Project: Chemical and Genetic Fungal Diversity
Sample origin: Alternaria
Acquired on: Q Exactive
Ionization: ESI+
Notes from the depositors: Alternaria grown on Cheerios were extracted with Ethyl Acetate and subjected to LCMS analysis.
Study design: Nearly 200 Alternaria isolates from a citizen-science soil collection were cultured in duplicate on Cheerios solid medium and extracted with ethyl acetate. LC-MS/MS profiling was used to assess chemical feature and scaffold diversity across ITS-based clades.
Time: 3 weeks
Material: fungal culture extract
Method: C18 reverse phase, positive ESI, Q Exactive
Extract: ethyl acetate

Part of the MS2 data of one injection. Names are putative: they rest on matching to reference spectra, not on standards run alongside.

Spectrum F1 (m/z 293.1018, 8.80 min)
{69.035, 2}
{197.060, 3} (C13H9O2+ loss of C2H8O4)
{198.067, 3}
{201.091, 6} (C13H13O2+ loss of C2H4O4)
{203.106, 3} (C13H15O2+ loss of C2H2O4)
{211.075, 4} (C14H11O2+ loss of CH6O4)
{213.091, 6} (C14H13O2+ loss of CH4O4)
{215.070, 2} (C13H11O3+ loss of C2H6O3)
{225.054, 2} (C14H9O3+ loss of CH8O3)
{229.086, 23} (C14H13O3+ loss of CH2O2 + H2O)
{231.101, 5} (C14H15O3+ loss of CH2O3)
{239.070, 7} (C15H11O3+ loss of 3 H2O)
{247.096, 3}
{257.081, 100} (C15H13O4+ loss of 2 H2O)
{258.084, 9}
{275.091, 35} (C15H15O5+ loss of H2O)
{276.095, 3}
{293.102, 4} (C15H17O6+ precursor)
Call: C15H16O6, seen as [M+H]+. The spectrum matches Altenuene, COc1cc(O)c2c(c1)C1=CC(O)C(O)CC1(C)OC2=O (MSI level 2).

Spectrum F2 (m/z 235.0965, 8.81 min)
{57.070, 8} (C4H9+)
{81.070, 3}
{95.085, 3}
{129.070, 4}
{158.072, 3}
{161.060, 3}
{161.096, 18} (C11H13O+ loss of C2H2O3)
{174.067, 10}
{175.075, 32} (C11H11O2+ loss of C2H4O2)
{179.107, 13} (C11H15O2+ loss of C2O2)
{185.060, 17} (C12H9O2+ loss of CH6O2)
{189.091, 36} (C12H13O2+ loss of CH2O2)
{191.070, 28} (C11H11O3+ loss of C2H4O)
{193.050, 3}
{195.065, 8} (C10H11O4+ loss of C3H4)
{217.086, 100} (C13H13O3+ loss of H2O)
{218.089, 6}
{235.096, 70} (C13H15O4+ precursor)
Call: Ion C13H15O4+, likely [M+H]+ of C13H14O4; structure open. Confidence 0.84.

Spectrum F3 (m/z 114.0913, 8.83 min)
{55.054, 1} (C4H7+ loss of C2H5NO)
{68.049, 1} (C4H6N+ loss of C2H6O)
{69.034, 11} (C4H5O+ loss of C2H7N)
{69.070, 5} (C5H9+ loss of CH3NO)
{70.029, 1} (C3H4NO+ loss of C3H8)
{70.037, 1}
{70.065, 1} (C4H8N+ loss of C2H4O)
{71.086, 1} (C5H11+ loss of HNCO)
{72.081, 2} (C4H10N+ loss of C2H2O)
{79.054, 4} (C6H7+ loss of H2O + NH3)
{86.060, 1} (C4H8NO+ loss of C2H4)
{86.096, 1} (C5H12N+ loss of CO)
{96.081, 4} (C6H10N+ loss of H2O)
{97.065, 2} (C6H9O+ loss of NH3)
{114.091, 100} (C6H12NO+ precursor)
Call: Composition C6H12NO+; not identified further. Confidence 1.00.

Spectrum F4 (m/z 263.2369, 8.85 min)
{67.054, 39} (C5H7+)
{81.070, 70} (C6H9+)
{83.086, 14} (C6H11+)
{93.070, 18} (C7H9+)
{95.085, 72} (C7H11+)
{107.086, 17} (C8H11+)
{109.101, 47} (C8H13+)
{119.086, 15} (C9H11+)
{121.101, 25}
{123.117, 25} (C9H15+)
{124.039, 27}
{133.101, 19} (C10H13+)
{135.117, 15} (C10H15+)
{147.117, 18} (C11H15+)
{149.132, 15} (C11H17+)
{161.132, 16} (C12H17+)
{245.226, 45} (C18H29+ loss of H2O)
{263.237, 100} (C18H31O+ precursor)
Call: Composition C18H31O+; not identified further. Confidence 1.00.

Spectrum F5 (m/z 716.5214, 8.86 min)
{57.070, 4} (C4H9+)
{67.054, 4}
{69.070, 3}
{71.086, 4}
{81.070, 6} (C6H9+)
{83.085, 3}
{85.101, 3}
{95.085, 6} (C7H11+)
{109.101, 3}
{282.279, 12} (C18H36NO+)
{306.279, 100} (C20H36NO+)
{307.282, 12}
{313.273, 14} (C19H37O3+)
{337.273, 3}
{575.503, 11} (C37H67O4+)
{576.505, 3}
Call: Lipid PE 34:2 (C39H74NO8P, [M+H]+); chains and positions are not fixed. Confidence 0.94.

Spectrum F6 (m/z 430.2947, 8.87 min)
{57.070, 11} (C4H9+)
{69.070, 57} (C5H9+)
{81.070, 18} (C6H9+)
{83.085, 16}
{95.085, 10} (C7H11+)
{161.132, 13} (C12H17+)
{163.148, 8} (C12H19+)
{170.117, 28} (C9H16NO2+)
{177.127, 10}
{182.118, 26} (C10H16NO2+)
{214.107, 100} (C10H16NO4+)
{340.227, 11} (C22H30NO2+ loss of C4H10O2)
{358.238, 11} (C22H32NO3+ loss of C4H8O)
{394.274, 16} (C26H36NO2+ loss of 2 H2O)
{411.325, 15}
{412.284, 79} (C26H38NO3+ loss of H2O)
{413.287, 15}
{430.294, 11} (C26H40NO4+ precursor)
Call: Level 3: C26H39NO4 | [M+H]+ | Cn1c(O)c(C(=O)C2C3C(C)CC(C)CC3C=CC2C2(C)OC2C)c(O)c1C(C)CC or isomer

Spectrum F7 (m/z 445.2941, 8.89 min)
{69.070, 23} (C5H9+)
{81.070, 9} (C6H9+)
{83.085, 7} (C6H11+)
{95.086, 7} (C7H11+)
{109.028, 8} (C6H5O2+)
{123.080, 6} (C8H11O+)
{145.101, 7} (C11H13+)
{161.060, 6} (C10H9O2+)
{203.143, 6} (C14H19O+)
{219.174, 6} (C15H23O+)
{285.221, 6} (C20H29O+)
{313.216, 23} (C21H29O2+)
{343.263, 18} (C23H35O2+)
{391.262, 17} (C27H35O2+ loss of 3 H2O)
{409.273, 100} (C27H37O3+ loss of 2 H2O)
{410.276, 18}
{427.282, 25}
{445.293, 45} (C27H41O5+ precursor)
Call: Composition C27H41O5+; not identified further. Confidence 1.00.

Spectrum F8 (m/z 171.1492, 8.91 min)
{55.055, 4} (C4H7+)
{57.070, 2}
{69.070, 2}
{72.044, 33} (C3H6NO+ loss of C6H13N)
{81.070, 2}
{83.085, 10} (C6H11+ loss of C3H8N2O)
{84.044, 8} (C4H6NO+ loss of C5H13N)
{89.071, 63} (C3H9N2O+ loss of C6H10)
{97.101, 2}
{100.112, 3} (C6H14N+ loss of C3H5NO)
{107.085, 2}
{109.101, 3} (C8H13+ loss of CH6N2O)
{111.044, 3}
{125.060, 3}
{125.096, 2}
{130.050, 13}
{153.091, 3}
{171.149, 100} (C9H19N2O+ precursor)
Call: Ion C9H19N2O+, likely [M+H]+ of C9H18N2O; structure open. Confidence 0.94.
Ranked candidates for C9H18N2O [M+H]+: 3-Cyclohexyl-1,1-dimethylurea, CN(C)C(=O)NC1CCCCC1, p=0.14; none of these, p=0.86

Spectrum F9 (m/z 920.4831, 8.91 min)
{71.086, 11} (C5H11+)
{81.033, 6} (C5H5O+)
{97.028, 5} (C5H5O2+)
{99.080, 26} (C6H11O+)
{109.028, 100} (C6H5O2+)
{110.032, 3}
{127.039, 23} (C6H7O3+)
{139.039, 7} (C7H7O3+)
{169.049, 31} (C8H9O4+)
{267.123, 2}
{443.227, 2}
Call: Ion C44H74NO19+, likely [M+NH4]+ of C44H70O19; structure open. Confidence 0.93.

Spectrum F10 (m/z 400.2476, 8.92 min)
{81.070, 15} (C6H9+)
{84.044, 16} (C4H6NO+)
{93.070, 10} (C7H9+)
{95.085, 14} (C7H11+)
{105.070, 25} (C8H9+)
{107.085, 22} (C8H11+)
{109.101, 10} (C8H13+)
{119.085, 11} (C9H11+)
{145.101, 32} (C11H13+)
{159.117, 16} (C12H15+)
{178.086, 19} (C10H12NO2+)
{188.055, 12}
{196.097, 36} (C10H14NO3+)
{200.092, 10}
{201.164, 100} (C15H21+)
{202.167, 10}
{382.235, 16}
{400.246, 30} (C24H34NO4+ precursor)
Call: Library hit: Altersetin; C24H33NO4; [M+H]+; C1C(C)CCC2C1C=CC(C=CC=CC)C2(C)C(O)=C1C(=O)C(C(C)O)N=C1O. Ambiguous: CC=CC=CC1C=CC2CC(C)CCC2C1(C)C(=O)c1c(O)[nH]c(C(C)O)c1O fits too.

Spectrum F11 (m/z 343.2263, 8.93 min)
{67.054, 16} (C5H7+)
{81.070, 9} (C6H9+)
{95.049, 19} (C6H7O+)
{107.086, 12} (C8H11+)
{109.101, 100} (C8H13+)
{119.086, 9} (C9H11+)
{123.044, 22} (C7H7O2+)
{133.101, 9} (C10H13+)
{145.101, 12} (C11H13+)
{147.117, 11} (C11H15+)
{155.070, 14} (C8H11O3+)
{187.148, 12} (C14H19+)
{189.164, 12} (C14H21+)
{261.148, 9} (C16H21O3+ loss of C6H10)
{293.189, 10} (C21H25O+ loss of CH6O2)
{311.200, 8} (C21H27O2+ loss of CH4O)
{325.216, 8} (C22H29O2+ loss of H2O)
{343.226, 27} (C22H31O3+ precursor)
Call: Composition C22H31O3+; not identified further. Class: Prenol lipids. Confidence 1.00.

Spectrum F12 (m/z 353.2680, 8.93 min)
{67.056, 33}
{81.071, 52}
{93.071, 26}
{95.087, 54}
{107.087, 24}
{109.103, 36}
{121.101, 31}
{123.117, 23} (C9H15+)
{135.117, 28} (C10H15+)
{149.132, 26} (C11H17+)
{159.117, 16} (C12H15+)
{161.132, 14} (C12H17+)
{163.148, 17} (C12H19+)
{173.132, 18} (C13H17+)
{243.211, 30} (C18H27+)
{261.221, 100} (C18H29O+ loss of C3H8O3)
{312.326, 23}
{353.270, 29} (C21H37O4+ precursor)
Call: Composition C21H37O4+; not identified further. Confidence 1.00.

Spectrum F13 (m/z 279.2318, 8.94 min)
{67.054, 70} (C5H7+)
{69.070, 11} (C5H9+)
{81.070, 100} (C6H9+)
{83.085, 8} (C6H11+)
{93.070, 10} (C7H9+)
{95.085, 93} (C7H11+)
{107.085, 10} (C8H11+)
{109.101, 52} (C8H13+)
{121.101, 12}
{123.117, 37} (C9H15+)
{135.117, 10} (C10H15+)
{137.132, 18} (C10H17+)
{149.023, 10}
{173.132, 9}
{219.065, 17}
{261.076, 8}
{261.221, 7} (C18H29O+ loss of H2O)
{279.232, 50} (C18H31O2+ precursor)
Call: Composition C18H31O2+; not identified further. Confidence 1.00.

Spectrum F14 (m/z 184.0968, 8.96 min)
{81.070, 4} (C6H9+)
{93.070, 4} (C7H9+ loss of C2H5NO3)
{97.065, 5} (C6H9O+ loss of C3H5NO2)
{111.044, 4} (C6H7O2+ loss of C3H7NO)
{121.065, 4} (C8H9O+ loss of CH5NO2)
{121.101, 4}
{123.044, 6} (C7H7O2+ loss of C2H7NO)
{125.060, 31} (C7H9O2+ loss of C2H5NO)
{139.075, 39} (C8H11O2+ loss of CH3NO)
{141.055, 3} (C7H9O3+ loss of C2H5N)
{141.983, 4}
{142.050, 6} (C6H8NO3+ loss of C3H6)
{142.086, 4} (C7H12NO2+ loss of C2H2O)
{157.086, 5} (C8H13O3+ loss of HCN)
{165.091, 4}
{166.086, 10} (C9H12NO2+ loss of H2O)
{167.070, 24} (C9H11O3+ loss of NH3)
{184.096, 100} (C9H14NO3+ precursor)
Call: Composition C9H14NO3+; not identified further. Confidence 1.00.

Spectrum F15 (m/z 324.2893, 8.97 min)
{55.055, 3}
{57.070, 4}
{62.060, 100} (C2H8NO+)
{67.054, 7} (C5H7+)
{69.070, 6} (C5H9+)
{71.086, 3}
{81.070, 10} (C6H9+)
{83.085, 5} (C6H11+)
{93.070, 3}
{95.085, 11} (C7H11+)
{97.101, 4} (C7H13+)
{109.101, 6} (C8H13+)
{121.101, 3}
{123.117, 3}
{284.294, 9}
{306.279, 4}
{307.263, 3}
{324.289, 15} (C20H38NO2+ precursor)
Call: Lipid NAE 18:2 (C20H37NO2, [M+H]+); chains and positions are not fixed. Confidence 0.97.

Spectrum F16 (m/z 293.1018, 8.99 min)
{69.035, 2}
{197.060, 3} (C13H9O2+ loss of C2H8O4)
{198.067, 3}
{201.091, 8} (C13H13O2+ loss of C2H4O4)
{203.107, 2} (C13H15O2+ loss of C2H2O4)
{211.075, 4} (C14H11O2+ loss of CH6O4)
{213.091, 6} (C14H13O2+ loss of CH4O4)
{215.070, 2} (C13H11O3+ loss of C2H6O3)
{229.086, 25} (C14H13O3+ loss of CH2O2 + H2O)
{231.101, 5} (C14H15O3+ loss of CH2O3)
{239.070, 8} (C15H11O3+ loss of 3 H2O)
{243.064, 2}
{247.096, 3}
{257.081, 100} (C15H13O4+ loss of 2 H2O)
{258.084, 9}
{275.091, 31} (C15H15O5+ loss of H2O)
{276.095, 2}
{293.102, 4} (C15H17O6+ precursor)
Call: Neutral formula C15H16O6 ([M+H]+); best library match Altenuene, SMILES COc1cc(O)c2c(c1)C1=CC(O)C(O)CC1(C)OC2=O.

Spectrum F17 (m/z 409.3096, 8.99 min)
{57.070, 17} (C4H9+)
{69.070, 100} (C5H9+)
{81.070, 9} (C6H9+)
{83.085, 26} (C6H11+)
{95.085, 8} (C7H11+)
{107.085, 9} (C8H11+)
{109.101, 9} (C8H13+)
{123.117, 6} (C9H15+)
{125.132, 7} (C9H17+)
{133.101, 16} (C10H13+)
{137.060, 8} (C8H9O2+)
{189.091, 45} (C12H13O2+)
{203.106, 10} (C13H15O2+)
{217.122, 6} (C14H17O2+)
{283.169, 11} (C19H23O2+)
{285.185, 33} (C19H25O2+)
{339.231, 10} (C23H31O2+ loss of C5H10)
{409.310, 71} (C28H41O2+ precursor)
Call: Composition C28H41O2+; not identified further. Class: Steroids and steroid derivatives. Confidence 1.00.

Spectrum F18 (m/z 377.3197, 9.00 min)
{57.070, 24} (C4H9+)
{67.054, 8} (C5H7+)
{69.070, 100} (C5H9+)
{81.070, 21} (C6H9+)
{83.086, 30} (C6H11+)
{95.085, 9} (C7H11+)
{102.091, 7}
{109.101, 28} (C8H13+)
{123.117, 8} (C9H15+)
{125.133, 12} (C9H17+)
{157.101, 23} (C12H13+)
{159.117, 13} (C12H15+)
{183.117, 9} (C14H15+)
{251.179, 19} (C19H23+)
{252.186, 11}
{253.195, 10} (C19H25+)
{293.226, 10} (C22H29+ loss of C6H12)
{377.321, 77} (C28H41+ precursor)
Call: Composition C28H41+; not identified further. Confidence 1.00.

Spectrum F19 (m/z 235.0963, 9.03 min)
{57.071, 8}
{95.085, 3}
{129.070, 4}
{157.065, 3}
{161.060, 4}
{161.096, 16} (C11H13O+ loss of C2H2O3)
{174.067, 11} (C11H10O2+•)
{175.075, 34} (C11H11O2+ loss of C2H4O2)
{175.111, 4}
{179.070, 17} (C10H11O3+ loss of C3H4O)
{179.106, 12} (C11H15O2+ loss of C2O2)
{185.060, 16} (C12H9O2+ loss of CH6O2)
{189.091, 35} (C12H13O2+ loss of CH2O2)
{191.070, 34} (C11H11O3+ loss of C2H4O)
{195.065, 7} (C10H11O4+ loss of C3H4)
{217.086, 100} (C13H13O3+ loss of H2O)
{218.089, 7}
{235.096, 76} (C13H15O4+ precursor)
Call: Ion C13H15O4+, likely [M+H]+ of C13H14O4; structure open. Confidence 0.84.

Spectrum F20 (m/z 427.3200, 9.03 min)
{55.055, 10} (C4H7+)
{57.070, 16} (C4H9+)
{69.070, 85} (C5H9+)
{81.070, 21} (C6H9+)
{83.085, 28} (C6H11+)
{93.070, 11} (C7H9+)
{95.085, 23} (C7H11+)
{97.101, 11} (C7H13+)
{107.085, 14} (C8H11+)
{109.101, 15} (C8H13+)
{121.101, 11}
{133.101, 11} (C10H13+)
{147.117, 10} (C11H15+)
{161.096, 12} (C11H13O+)
{175.112, 11} (C12H15O+)
{381.315, 100} (C27H41O+ loss of CH2O2)
{382.318, 18}
{409.349, 10}
Call: Ion C28H43O3+, likely [M+H]+ of C28H42O3; structure open. Confidence 0.88.
